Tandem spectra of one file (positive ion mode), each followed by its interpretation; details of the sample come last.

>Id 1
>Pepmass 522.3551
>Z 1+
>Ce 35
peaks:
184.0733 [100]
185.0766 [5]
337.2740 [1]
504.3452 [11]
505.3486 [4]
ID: Composition C26H53NO7P+; not identified further. Class: Glycerophospholipids. (p = 1.00). Elutes at 5408 s.
Annotated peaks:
- 184.0733: C5H15NO4P+
- 504.3452: C26H51NO6P+ (H2O lost)

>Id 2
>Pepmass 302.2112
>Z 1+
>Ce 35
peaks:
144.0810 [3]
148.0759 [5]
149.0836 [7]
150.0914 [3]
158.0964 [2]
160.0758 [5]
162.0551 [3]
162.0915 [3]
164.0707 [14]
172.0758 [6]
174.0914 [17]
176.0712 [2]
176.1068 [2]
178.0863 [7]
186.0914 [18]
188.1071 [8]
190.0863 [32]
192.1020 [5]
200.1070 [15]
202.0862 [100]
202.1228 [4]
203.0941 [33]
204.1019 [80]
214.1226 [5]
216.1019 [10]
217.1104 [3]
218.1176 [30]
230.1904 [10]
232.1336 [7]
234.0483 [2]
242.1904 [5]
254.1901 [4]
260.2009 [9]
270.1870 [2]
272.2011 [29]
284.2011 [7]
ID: Likely formula C19H27NO2 ([M+H]+, ion C19H28NO2+). (p = 0.83). Elutes at 5422 s.
Annotated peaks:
- 148.0759: C9H10NO+ (C10H18O lost)
- 160.0758: C10H10NO+ (C9H18O lost)
- 164.0707: C9H10NO2+ (C10H18 lost)
- 172.0758: C11H10NO+ (C8H18O lost)
- 174.0914: C11H12NO+ (C8H16O lost)
- 178.0863: C10H12NO2+ (C9H16 lost)
- 186.0914: C12H12NO+ (C7H16O lost)
- 188.1071: C12H14NO+ (C7H14O lost)
- 190.0863: C11H12NO2+ (C8H16 lost)
- 192.1020: C11H14NO2+ (C8H14 lost)
- 200.1070: C13H14NO+ (C6H14O lost)
- 202.0862: C12H12NO2+ (C7H16 lost)
- 203.0941: C12H13NO2+•
- 204.1019: C12H14NO2+ (C7H14 lost)
- 214.1226: C14H16NO+ (C5H12O lost)
- 216.1019: C13H14NO2+ (C6H14 lost)
- 218.1176: C13H16NO2+ (C6H12 lost)
- 230.1904: C16H24N+ (C3H4O2 lost)
- 232.1336: C14H18NO2+ (C5H10 lost)
- 242.1904: C17H24N+ (C2H4O2 lost)
- 254.1901: C18H24N+ (CH4O2 lost)
- 260.2009: C17H26NO+ (C2H2O lost)
- 272.2011: C18H26NO+ (CH2O lost)
- 284.2011: C19H26NO+ (H2O lost)

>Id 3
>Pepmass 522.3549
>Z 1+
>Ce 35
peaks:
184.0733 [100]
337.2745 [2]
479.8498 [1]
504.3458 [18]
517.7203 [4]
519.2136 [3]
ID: Composition C26H53NO7P+; not identified further. Class: Glycerophospholipids. (p = 0.99). Elutes at 5444 s.
Annotated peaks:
- 184.0733: C5H15NO4P+
- 504.3458: C26H51NO6P+ (H2O lost)

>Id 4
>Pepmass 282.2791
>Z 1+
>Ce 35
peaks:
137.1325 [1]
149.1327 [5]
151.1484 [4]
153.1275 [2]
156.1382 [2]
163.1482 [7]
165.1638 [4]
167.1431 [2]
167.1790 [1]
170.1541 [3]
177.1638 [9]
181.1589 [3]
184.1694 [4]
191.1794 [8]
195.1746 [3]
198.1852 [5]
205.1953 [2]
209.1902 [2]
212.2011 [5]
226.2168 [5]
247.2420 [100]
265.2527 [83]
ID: Composition C18H36NO+; not identified further. (p = 1.00). Elutes at 5465 s.
Annotated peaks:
- 149.1327: C11H17+ (C7H19NO lost)
- 184.1694: C11H22NO+ (C7H14 lost)
- 198.1852: C12H24NO+ (C6H12 lost)
- 212.2011: C13H26NO+ (C5H10 lost)
- 226.2168: C14H28NO+ (C4H8 lost)
- 247.2420: C18H31+ (H2O + NH3 lost)
- 265.2527: C18H33O+ (NH3 lost)

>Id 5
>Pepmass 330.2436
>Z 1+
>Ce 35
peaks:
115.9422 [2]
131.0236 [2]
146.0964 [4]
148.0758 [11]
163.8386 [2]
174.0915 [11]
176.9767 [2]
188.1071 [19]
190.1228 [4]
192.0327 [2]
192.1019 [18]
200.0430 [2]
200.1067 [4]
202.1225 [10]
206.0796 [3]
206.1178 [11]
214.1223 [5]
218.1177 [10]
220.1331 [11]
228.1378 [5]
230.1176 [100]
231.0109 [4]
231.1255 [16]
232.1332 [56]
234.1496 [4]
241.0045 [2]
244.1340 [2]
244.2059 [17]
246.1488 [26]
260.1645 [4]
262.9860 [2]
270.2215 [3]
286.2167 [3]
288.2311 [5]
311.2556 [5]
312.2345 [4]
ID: Best ion formula, uncertain: C21H32NO2+. (p = 0.59). Elutes at 5538 s.
Annotated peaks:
- 148.0758: C9H10NO+ (C12H22O lost)
- 174.0915: C11H12NO+ (C10H20O lost)
- 188.1071: C12H14NO+ (C9H18O lost)
- 192.1019: C11H14NO2+ (C10H18 lost)
- 200.1067: C13H14NO+ (C8H18O lost)
- 202.1225: C13H16NO+ (C8H16O lost)
- 206.1178: C12H16NO2+ (C9H16 lost)
- 214.1223: C14H16NO+ (C7H16O lost)
- 218.1177: C13H16NO2+ (C8H16 lost)
- 220.1331: C13H18NO2+ (C8H14 lost)
- 228.1378: C15H18NO+ (C6H14O lost)
- 230.1176: C14H16NO2+ (C7H16 lost)
- 231.1255: C14H17NO2+•
- 232.1332: C14H18NO2+ (C7H14 lost)
- 244.2059: C17H26N+ (C4H6O2 lost)
- 246.1488: C15H20NO2+ (C6H12 lost)
- 288.2311: C19H30NO+ (C2H2O lost)

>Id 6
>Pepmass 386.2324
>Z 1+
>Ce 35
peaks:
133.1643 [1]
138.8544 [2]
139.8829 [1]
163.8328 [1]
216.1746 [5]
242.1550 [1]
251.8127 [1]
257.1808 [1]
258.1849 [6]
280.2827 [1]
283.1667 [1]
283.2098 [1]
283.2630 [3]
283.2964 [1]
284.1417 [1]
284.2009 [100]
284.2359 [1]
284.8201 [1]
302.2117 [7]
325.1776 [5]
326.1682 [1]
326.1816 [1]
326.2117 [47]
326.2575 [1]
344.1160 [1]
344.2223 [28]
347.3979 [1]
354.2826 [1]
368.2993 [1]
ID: Composition C23H32NO4+; not identified further. (p = 0.96). Elutes at 5581 s.
Annotated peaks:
- 216.1746: C15H22N+ (C8H10O4 lost)
- 258.1849: C17H24NO+ (C6H8O3 lost)
- 284.2009: C19H26NO+ (C4H6O3 lost)
- 302.2117: C19H28NO2+ (C4H4O2 lost)
- 326.2117: C21H28NO2+ (C2H4O2 lost)
- 344.2223: C21H30NO3+ (C2H2O lost)

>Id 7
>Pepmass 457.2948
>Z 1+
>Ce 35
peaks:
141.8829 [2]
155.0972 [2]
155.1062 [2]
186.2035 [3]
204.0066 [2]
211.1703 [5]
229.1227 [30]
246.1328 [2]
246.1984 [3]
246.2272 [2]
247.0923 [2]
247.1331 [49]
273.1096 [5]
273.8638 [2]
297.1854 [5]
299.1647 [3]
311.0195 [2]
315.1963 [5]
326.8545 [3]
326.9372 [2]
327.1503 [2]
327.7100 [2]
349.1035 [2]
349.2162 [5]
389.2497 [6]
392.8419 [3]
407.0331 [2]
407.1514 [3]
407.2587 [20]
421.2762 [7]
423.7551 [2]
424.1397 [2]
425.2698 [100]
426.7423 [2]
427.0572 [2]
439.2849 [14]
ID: Composition C28H41O5+; not identified further. (p = 0.95). Elutes at 5629 s.
Annotated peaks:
- 211.1703: C13H23O2+
- 229.1227: C15H17O2+
- 247.1331: C15H19O3+
- 297.1854: C20H25O2+ (C8H16O3 lost)
- 315.1963: C20H27O3+ (C8H14O2 lost)
- 407.2587: C27H35O3+ (CH6O2 lost)
- 425.2698: C27H37O4+ (CH4O lost)
- 439.2849: C28H39O4+ (H2O lost)

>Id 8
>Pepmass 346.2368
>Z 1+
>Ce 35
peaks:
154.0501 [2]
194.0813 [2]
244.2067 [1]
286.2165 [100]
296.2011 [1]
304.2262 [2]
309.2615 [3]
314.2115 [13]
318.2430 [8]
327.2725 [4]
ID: Composition C21H32NO3+; not identified further. (p = 0.95). Elutes at 5644 s.
Annotated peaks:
- 286.2165: C19H28NO+ (C2H4O2 lost)
- 314.2115: C20H28NO2+ (CH4O lost)
- 318.2430: C20H32NO2+ (CO lost)
Candidates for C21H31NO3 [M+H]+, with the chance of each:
- 0.15 COC(=O)C1CCCC2C3CCC4NC(=O)C=CC4(C)C3CCC12C
- 0.08 CC=CCCCCCCCCC=CC=Cc1cc(CC(=O)OC)no1 (in silico)
- 0.07 COC(=O)C1=CC2(C)C3CCC4(C)CCCC4C3CCC2N(C)C1=O
- 0.04 COC(=O)C1(C)CCCC2(C)C3CCC4CC3(C=C4C=NO)CCC12
- 0.66 not listed

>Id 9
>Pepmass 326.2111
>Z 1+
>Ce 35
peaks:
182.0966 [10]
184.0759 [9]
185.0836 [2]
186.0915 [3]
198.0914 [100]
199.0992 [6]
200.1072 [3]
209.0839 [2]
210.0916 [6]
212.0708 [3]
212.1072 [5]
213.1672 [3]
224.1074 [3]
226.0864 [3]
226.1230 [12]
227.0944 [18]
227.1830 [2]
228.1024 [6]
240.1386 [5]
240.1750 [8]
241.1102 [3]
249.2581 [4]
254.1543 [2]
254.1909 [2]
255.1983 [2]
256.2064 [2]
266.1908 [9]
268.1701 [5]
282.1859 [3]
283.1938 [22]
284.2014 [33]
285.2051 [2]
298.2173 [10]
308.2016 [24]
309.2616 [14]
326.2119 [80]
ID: Likely formula C21H27NO2 ([M+H]+, ion C21H28NO2+). (p = 0.91). Elutes at 5694 s.
Annotated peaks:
- 182.0966: C13H12N+ (C8H16O2 lost)
- 184.0759: C12H10NO+ (C9H18O lost)
- 198.0914: C13H12NO+ (C8H16O lost)
- 210.0916: C14H12NO+ (C7H16O lost)
- 212.1072: C14H14NO+ (C7H14O lost)
- 226.1230: C15H16NO+ (C6H12O lost)
- 227.0944: C14H13NO2+•
- 228.1024: C14H14NO2+ (C7H14 lost)
- 240.1386: C16H18NO+ (C5H10O lost)
- 240.1750: C17H22N+ (C4H6O2 lost)
- 266.1908: C19H24N+ (C2H4O2 lost)
- 268.1701: C18H22NO+ (C3H6O lost)
- 283.1938: C19H25NO+•
- 284.2014: C19H26NO+ (C2H2O lost)
- 298.2173: C20H28NO+ (CO lost)
- 308.2016: C21H26NO+ (H2O lost)
- 326.2119: precursor

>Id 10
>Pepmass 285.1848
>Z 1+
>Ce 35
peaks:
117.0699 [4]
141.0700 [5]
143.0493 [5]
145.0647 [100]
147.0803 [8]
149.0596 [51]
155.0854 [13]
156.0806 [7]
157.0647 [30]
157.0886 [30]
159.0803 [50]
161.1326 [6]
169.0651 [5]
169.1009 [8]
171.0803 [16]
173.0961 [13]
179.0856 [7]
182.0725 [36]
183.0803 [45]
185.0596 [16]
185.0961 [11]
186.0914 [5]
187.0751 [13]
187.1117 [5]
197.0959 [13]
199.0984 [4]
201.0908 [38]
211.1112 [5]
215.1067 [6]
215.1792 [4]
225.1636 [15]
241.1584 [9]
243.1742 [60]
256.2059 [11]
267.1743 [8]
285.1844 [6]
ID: Composition C19H25O2+; not identified further. (p = 0.98). Elutes at 5729 s.
Annotated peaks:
- 117.0699: C9H9+ (C10H16O2 lost)
- 141.0700: C11H9+ (C8H16O2 lost)
- 143.0493: C10H7O+ (C9H18O lost)
- 145.0647: C10H9O+ (C9H16O lost)
- 147.0803: C10H11O+ (C9H14O lost)
- 149.0596: C9H9O2+ (C10H16 lost)
- 155.0854: C12H11+ (C7H14O2 lost)
- 157.0647: C11H9O+ (C8H16O lost)
- 159.0803: C11H11O+ (C8H14O lost)
- 161.1326: C12H17+ (C7H8O2 lost)
- 169.0651: C12H9O+ (C7H16O lost)
- 169.1009: C13H13+ (C6H12O2 lost)
- 171.0803: C12H11O+ (C7H14O lost)
- 173.0961: C12H13O+ (C7H12O lost)
- 182.0725: C13H10O+•
- 183.0803: C13H11O+ (C6H14O lost)
- 185.0596: C12H9O2+ (C7H16 lost)
- 185.0961: C13H13O+ (C6H12O lost)
- 187.0751: C12H11O2+ (C7H14 lost)
- 187.1117: C13H15O+ (C6H10O lost)
- 197.0959: C14H13O+ (C5H12O lost)
- 201.0908: C13H13O2+ (C6H12 lost)
- 211.1112: C15H15O+ (C4H10O lost)
- 215.1067: C14H15O2+ (C5H10 lost)
- 215.1792: C16H23+ (C3H2O2 lost)
- 225.1636: C17H21+ (C2H4O2 lost)
- 241.1584: C17H21O+ (C2H4O lost)
- 243.1742: C17H23O+ (C2H2O lost)
- 267.1743: C19H23O+ (H2O lost)
- 285.1844: precursor

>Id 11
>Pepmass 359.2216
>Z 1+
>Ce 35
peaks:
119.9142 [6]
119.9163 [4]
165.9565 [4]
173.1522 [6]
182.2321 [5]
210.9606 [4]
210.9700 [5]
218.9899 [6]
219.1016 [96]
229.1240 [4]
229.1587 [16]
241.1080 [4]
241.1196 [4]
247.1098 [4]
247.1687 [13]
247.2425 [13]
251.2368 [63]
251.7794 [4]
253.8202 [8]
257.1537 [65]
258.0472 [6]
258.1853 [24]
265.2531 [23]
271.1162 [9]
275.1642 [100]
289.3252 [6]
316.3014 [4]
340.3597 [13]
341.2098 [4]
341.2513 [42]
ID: Composition C22H31O4+; not identified further. (p = 0.98). Elutes at 5743 s.
Annotated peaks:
- 219.1016: C13H15O3+ (C9H16O lost)
- 229.1587: C16H21O+ (C6H10O3 lost)
- 247.1687: C16H23O2+ (C6H8O2 lost)
- 257.1537: C17H21O2+ (C5H10O2 lost)
- 275.1642: C17H23O3+ (C5H8O lost)
- 341.2098: C22H29O3+ (H2O lost)
Candidates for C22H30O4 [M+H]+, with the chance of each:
- 0.09 C=C(C)C1CC23C(=O)C(C(=O)C(C)CC)=C(O)C(C)(CC2C1(C)C)C3=O
- 0.04 Cannabidiolic acid, C=C(C)C1CCC(C)=CC1c1c(O)cc(CCCCC)c(C(=O)O)c1O
- 0.87 not listed

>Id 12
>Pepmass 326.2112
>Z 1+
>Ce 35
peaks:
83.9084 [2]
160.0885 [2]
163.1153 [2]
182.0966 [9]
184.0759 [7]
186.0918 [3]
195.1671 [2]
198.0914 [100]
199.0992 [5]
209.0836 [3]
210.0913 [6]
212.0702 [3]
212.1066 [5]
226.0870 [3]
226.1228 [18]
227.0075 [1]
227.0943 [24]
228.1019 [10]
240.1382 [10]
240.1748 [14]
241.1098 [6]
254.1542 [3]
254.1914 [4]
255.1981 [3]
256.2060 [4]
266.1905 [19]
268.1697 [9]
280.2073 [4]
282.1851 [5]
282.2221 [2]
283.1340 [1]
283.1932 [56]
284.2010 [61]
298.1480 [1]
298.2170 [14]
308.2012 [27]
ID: Likely formula C21H27NO2 ([M+H]+, ion C21H28NO2+). (p = 0.93). Elutes at 5765 s.
Annotated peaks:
- 182.0966: C13H12N+ (C8H16O2 lost)
- 184.0759: C12H10NO+ (C9H18O lost)
- 198.0914: C13H12NO+ (C8H16O lost)
- 210.0913: C14H12NO+ (C7H16O lost)
- 212.1066: C14H14NO+ (C7H14O lost)
- 226.1228: C15H16NO+ (C6H12O lost)
- 227.0943: C14H13NO2+•
- 228.1019: C14H14NO2+ (C7H14 lost)
- 240.1382: C16H18NO+ (C5H10O lost)
- 240.1748: C17H22N+ (C4H6O2 lost)
- 266.1905: C19H24N+ (C2H4O2 lost)
- 268.1697: C18H22NO+ (C3H6O lost)
- 282.1851: C19H24NO+ (C2H4O lost)
- 283.1932: C19H25NO+•
- 284.2010: C19H26NO+ (C2H2O lost)
- 298.2170: C20H28NO+ (CO lost)
- 308.2012: C21H26NO+ (H2O lost)

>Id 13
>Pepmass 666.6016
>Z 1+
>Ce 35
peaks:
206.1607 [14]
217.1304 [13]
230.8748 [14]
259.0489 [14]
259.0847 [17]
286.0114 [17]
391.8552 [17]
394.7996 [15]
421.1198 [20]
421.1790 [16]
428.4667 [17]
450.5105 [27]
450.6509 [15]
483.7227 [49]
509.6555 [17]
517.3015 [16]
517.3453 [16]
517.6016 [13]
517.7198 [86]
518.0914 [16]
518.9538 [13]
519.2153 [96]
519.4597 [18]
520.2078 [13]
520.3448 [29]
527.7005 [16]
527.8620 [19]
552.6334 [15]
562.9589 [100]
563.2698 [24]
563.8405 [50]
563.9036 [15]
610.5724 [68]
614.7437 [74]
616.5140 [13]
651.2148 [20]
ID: No annotation. Elutes at 5830 s.

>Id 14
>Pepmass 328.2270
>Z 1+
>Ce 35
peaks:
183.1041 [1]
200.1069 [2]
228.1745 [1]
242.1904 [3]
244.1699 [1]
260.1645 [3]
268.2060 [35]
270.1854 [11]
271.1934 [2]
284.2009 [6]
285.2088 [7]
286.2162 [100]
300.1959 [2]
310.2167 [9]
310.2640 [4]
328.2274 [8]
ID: Composition C21H30NO2+; not identified further. (p = 0.99). Elutes at 5837 s.
Annotated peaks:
- 268.2060: C19H26N+ (C2H4O2 lost)
- 270.1854: C18H24NO+ (C3H6O lost)
- 284.2009: C19H26NO+ (C2H4O lost)
- 286.2162: C19H28NO+ (C2H2O lost)
- 310.2167: C21H28NO+ (H2O lost)
- 328.2274: precursor

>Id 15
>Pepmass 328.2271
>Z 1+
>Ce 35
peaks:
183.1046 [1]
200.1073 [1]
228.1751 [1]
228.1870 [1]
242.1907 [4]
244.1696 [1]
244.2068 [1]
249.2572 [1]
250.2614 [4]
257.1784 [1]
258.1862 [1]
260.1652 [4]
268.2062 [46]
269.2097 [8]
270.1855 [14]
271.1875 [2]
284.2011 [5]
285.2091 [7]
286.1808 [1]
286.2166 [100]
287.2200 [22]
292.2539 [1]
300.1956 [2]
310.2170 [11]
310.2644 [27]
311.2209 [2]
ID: Composition C21H30NO2+; not identified further. (p = 0.99). Elutes at 5865 s.
Annotated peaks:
- 268.2062: C19H26N+ (C2H4O2 lost)
- 270.1855: C18H24NO+ (C3H6O lost)
- 284.2011: C19H26NO+ (C2H4O lost)
- 286.2166: C19H28NO+ (C2H2O lost)
- 310.2170: C21H28NO+ (H2O lost)

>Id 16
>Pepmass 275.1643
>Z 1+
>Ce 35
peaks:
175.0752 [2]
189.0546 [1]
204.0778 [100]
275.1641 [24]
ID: Composition C17H23O3+; not identified further. (p = 0.95). Elutes at 5876 s.
Annotated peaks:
- 204.0778: C12H12O3+•
- 275.1641: precursor
Candidates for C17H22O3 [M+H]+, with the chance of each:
- 0.09 3-hexyl-7-methoxy-4-methyl-2H-chromen-2-one, CCCCCCc1c(C)c2ccc(OC)cc2oc1=O
- 0.08 COc1cc2c(cc1C(C)=O)C(C(C)C)=CC(C)(C)O2
- 0.08 3-hexyl-5-hydroxy-4,7-dimethylchromen-2-one, CCCCCCc1c(C)c2c(O)cc(C)cc2oc1=O
- 0.08 COc1cc2c(c3c1CCC(C)(C)O3)C=CC(C)(C)O2
- 0.05 COc1c2c(cc3c1OC(C)(C)CC3)C=CC(C)(C)O2
- 0.62 not listed

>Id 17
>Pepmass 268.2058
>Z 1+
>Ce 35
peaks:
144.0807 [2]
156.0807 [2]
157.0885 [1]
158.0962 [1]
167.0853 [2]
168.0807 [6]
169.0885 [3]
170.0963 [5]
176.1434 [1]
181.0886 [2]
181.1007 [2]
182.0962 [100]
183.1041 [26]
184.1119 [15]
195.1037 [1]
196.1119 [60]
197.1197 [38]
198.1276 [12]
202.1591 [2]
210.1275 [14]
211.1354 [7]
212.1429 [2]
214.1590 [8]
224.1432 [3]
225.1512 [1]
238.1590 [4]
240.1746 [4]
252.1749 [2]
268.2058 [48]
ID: Likely formula C19H25N ([M+H]+, ion C19H26N+). (p = 0.84). Elutes at 5964 s.
Annotated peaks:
- 168.0807: C12H10N+ (C7H16 lost)
- 170.0963: C12H12N+ (C7H14 lost)
- 182.0962: C13H12N+ (C6H14 lost)
- 183.1041: C13H13N+•
- 184.1119: C13H14N+ (C6H12 lost)
- 196.1119: C14H14N+ (C5H12 lost)
- 197.1197: C14H15N+•
- 198.1276: C14H16N+ (C5H10 lost)
- 210.1275: C15H16N+ (C4H10 lost)
- 214.1590: C15H20N+ (C4H6 lost)
- 238.1590: C17H20N+ (C2H6 lost)
- 240.1746: C17H22N+ (C2H4 lost)
- 268.2058: precursor

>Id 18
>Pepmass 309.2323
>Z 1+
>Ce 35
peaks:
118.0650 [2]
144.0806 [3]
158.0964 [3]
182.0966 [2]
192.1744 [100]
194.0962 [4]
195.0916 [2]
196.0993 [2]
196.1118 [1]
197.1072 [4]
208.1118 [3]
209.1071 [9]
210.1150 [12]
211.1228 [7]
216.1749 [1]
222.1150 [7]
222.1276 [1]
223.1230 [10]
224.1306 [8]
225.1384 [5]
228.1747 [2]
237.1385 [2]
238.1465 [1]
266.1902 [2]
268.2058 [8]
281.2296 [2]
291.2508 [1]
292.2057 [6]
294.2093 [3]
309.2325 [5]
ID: Best ion formula, uncertain: C21H29N2+. (p = 0.89). Elutes at 5974 s.
Annotated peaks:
- 192.1744: C13H22N+ (C8H7N lost)
- 209.1071: C14H13N2+ (C7H16 lost)
- 210.1150: C14H14N2+•
- 211.1228: C14H15N2+ (C7H14 lost)
- 223.1230: C15H15N2+ (C6H14 lost)
- 225.1384: C15H17N2+ (C6H12 lost)
- 268.2058: C19H26N+ (C2H3N lost)
- 292.2057: C21H26N+ (NH3 lost)
- 309.2325: precursor

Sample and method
Listed for the study as a whole: Petroselinum crispum, blank sample
Acquired on: LTQ-FT (Thermo Fisher Scientific)
Sample: treatment: cultivation shelf grown; organism: Petroselinum crispum; tissue: root; cultivar: Paramount
Title: LC-MS analysis of parsley
